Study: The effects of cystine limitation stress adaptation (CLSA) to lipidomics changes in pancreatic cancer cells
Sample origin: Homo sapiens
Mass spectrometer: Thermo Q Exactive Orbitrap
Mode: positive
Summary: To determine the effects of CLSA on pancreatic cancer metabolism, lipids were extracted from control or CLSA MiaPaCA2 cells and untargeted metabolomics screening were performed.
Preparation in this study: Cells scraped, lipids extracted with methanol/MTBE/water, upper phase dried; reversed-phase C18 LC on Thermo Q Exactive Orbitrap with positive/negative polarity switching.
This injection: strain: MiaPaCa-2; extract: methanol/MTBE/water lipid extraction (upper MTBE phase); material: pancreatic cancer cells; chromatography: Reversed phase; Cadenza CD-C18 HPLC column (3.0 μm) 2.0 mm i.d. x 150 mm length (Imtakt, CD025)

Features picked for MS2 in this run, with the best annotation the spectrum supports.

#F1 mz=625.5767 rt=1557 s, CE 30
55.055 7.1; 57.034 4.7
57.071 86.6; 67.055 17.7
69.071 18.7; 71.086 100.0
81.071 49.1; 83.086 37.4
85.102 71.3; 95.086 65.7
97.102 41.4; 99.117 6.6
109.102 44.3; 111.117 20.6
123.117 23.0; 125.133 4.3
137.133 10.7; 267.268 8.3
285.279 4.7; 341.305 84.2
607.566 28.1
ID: [M+H]+ of DG 18:0_18:0, C39H76O5; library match, given at the level the spectrum supports. Belongs to diacylglycerol.
Peak formulas, by exact mass: 55.055 C4H7+; 57.071 C4H9+; 67.055 C5H7+; 69.071 C5H9+; 71.086 C5H11+; 81.071 C6H9+; 83.086 C6H11+; 85.102 C6H13+; 95.086 C7H11+; 97.102 C7H13+; 99.117 C7H15+; 109.102 C8H13+; 111.117 C8H15+; 123.117 C9H15+; 125.133 C9H17+; 137.133 C10H17+; 267.268 C18H35O+; 285.279 C18H37O2+; 341.305 C21H41O3+; 607.566 C39H75O4+

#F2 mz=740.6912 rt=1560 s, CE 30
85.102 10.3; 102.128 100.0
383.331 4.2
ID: Formula only (level 4): ion C49H90NO3+; adduct uncertain.
Peak formulas, by exact mass: 85.102 C6H13+; 383.331 C27H43O+

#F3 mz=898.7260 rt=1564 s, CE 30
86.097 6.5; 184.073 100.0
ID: Ion C52H101NO8P+, likely [M+H]+ of C52H100NO8P; structure open. Class: Glycerophospholipids.
Peak formulas, by exact mass: 86.097 C5H12N+; 184.073 C5H15NO4P+

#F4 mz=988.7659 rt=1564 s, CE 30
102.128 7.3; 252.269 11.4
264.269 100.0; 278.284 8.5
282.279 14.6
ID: Ion C55H106NO13+, likely [M+H]+ of C55H105NO13; structure open. Class: Sphingolipids.
Peak formulas, by exact mass: 102.128 C6H16N+; 252.269 C17H34N+; 264.269 C18H34N+; 278.284 C19H36N+; 282.279 C18H36NO+

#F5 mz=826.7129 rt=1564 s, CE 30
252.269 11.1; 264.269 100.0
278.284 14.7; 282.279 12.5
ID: hexosylceramide; HexCer 18:1;O2/25:0; C49H95NO8; [M+H]+. Double-bond positions are not determined.
Peak formulas, by exact mass: 252.269 C17H34N+; 264.269 C18H34N+; 278.284 C19H36N+; 282.279 C18H36NO+

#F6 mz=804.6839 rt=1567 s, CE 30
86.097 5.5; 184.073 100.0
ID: ether phosphatidylcholine; PC O-38:0; C46H94NO7P; [M+H]+. Only the total of carbons and double bonds is known.
Peak formulas, by exact mass: 86.097 C5H12N+; 184.073 C5H15NO4P+

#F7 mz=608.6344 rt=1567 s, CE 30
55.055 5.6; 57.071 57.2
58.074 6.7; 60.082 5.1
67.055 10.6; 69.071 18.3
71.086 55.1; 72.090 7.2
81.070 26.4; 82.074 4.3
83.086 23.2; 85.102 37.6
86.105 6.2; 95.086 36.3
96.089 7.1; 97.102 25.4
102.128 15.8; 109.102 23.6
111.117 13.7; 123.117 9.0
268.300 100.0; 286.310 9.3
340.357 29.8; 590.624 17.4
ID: Ion C40H82NO2+, likely [M+H]+ of C40H81NO2; structure open. Class: Fatty Acyls.
Peak formulas, by exact mass: 55.055 C4H7+; 57.071 C4H9+; 60.082 C3H10N+; 67.055 C5H7+; 69.071 C5H9+; 71.086 C5H11+; 81.070 C6H9+; 83.086 C6H11+; 85.102 C6H13+; 95.086 C7H11+; 97.102 C7H13+; 102.128 C6H16N+; 109.102 C8H13+; 111.117 C8H15+; 123.117 C9H15+; 268.300 C18H38N+; 286.310 C18H40NO+; 340.357 C22H46NO+; 590.624 C40H80NO+

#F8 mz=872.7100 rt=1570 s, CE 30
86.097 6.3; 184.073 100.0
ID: Ion C50H99NO8P+, likely [M+H]+ of C50H98NO8P; structure open. Class: Glycerophospholipids.
Peak formulas, by exact mass: 86.097 C5H12N+; 184.073 C5H15NO4P+

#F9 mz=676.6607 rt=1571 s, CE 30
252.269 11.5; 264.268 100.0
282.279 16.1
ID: ceramide; Cer 18:1;O2/26:1; C44H85NO3; [M+H]+. Double-bond positions are not determined.
Peak formulas, by exact mass: 252.269 C17H34N+; 264.268 C18H34N+; 282.279 C18H36NO+

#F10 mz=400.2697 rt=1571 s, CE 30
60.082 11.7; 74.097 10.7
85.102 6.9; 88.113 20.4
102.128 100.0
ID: Best ion formula, uncertain: C21H38NO6+.
Peak formulas, by exact mass: 60.082 C3H10N+; 74.097 C4H12N+; 85.102 C6H13+; 88.113 C5H14N+; 102.128 C6H16N+

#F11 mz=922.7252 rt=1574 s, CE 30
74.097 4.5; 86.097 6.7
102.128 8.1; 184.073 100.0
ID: Fragments are those of a phosphatidylcholine. Mass fits PC 46:4, C54H100NO8P, as [M+H]+. Only the total of carbons and double bonds is known.
Peak formulas, by exact mass: 74.097 C4H12N+; 86.097 C5H12N+; 102.128 C6H16N+; 184.073 C5H15NO4P+

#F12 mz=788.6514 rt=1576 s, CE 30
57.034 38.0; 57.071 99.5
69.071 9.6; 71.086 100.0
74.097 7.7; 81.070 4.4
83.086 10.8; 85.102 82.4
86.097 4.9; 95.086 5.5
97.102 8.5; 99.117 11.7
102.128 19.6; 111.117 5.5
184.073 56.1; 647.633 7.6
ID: Precursor ion composition C45H91NO7P+; no structure assigned.
Peak formulas, by exact mass: 57.034 C3H5O+; 57.071 C4H9+; 69.071 C5H9+; 71.086 C5H11+; 74.097 C4H12N+; 81.070 C6H9+; 83.086 C6H11+; 85.102 C6H13+; 86.097 C5H12N+; 95.086 C7H11+; 97.102 C7H13+; 99.117 C7H15+; 102.128 C6H16N+; 111.117 C8H15+; 184.073 C5H15NO4P+; 647.633 C43H83O3+
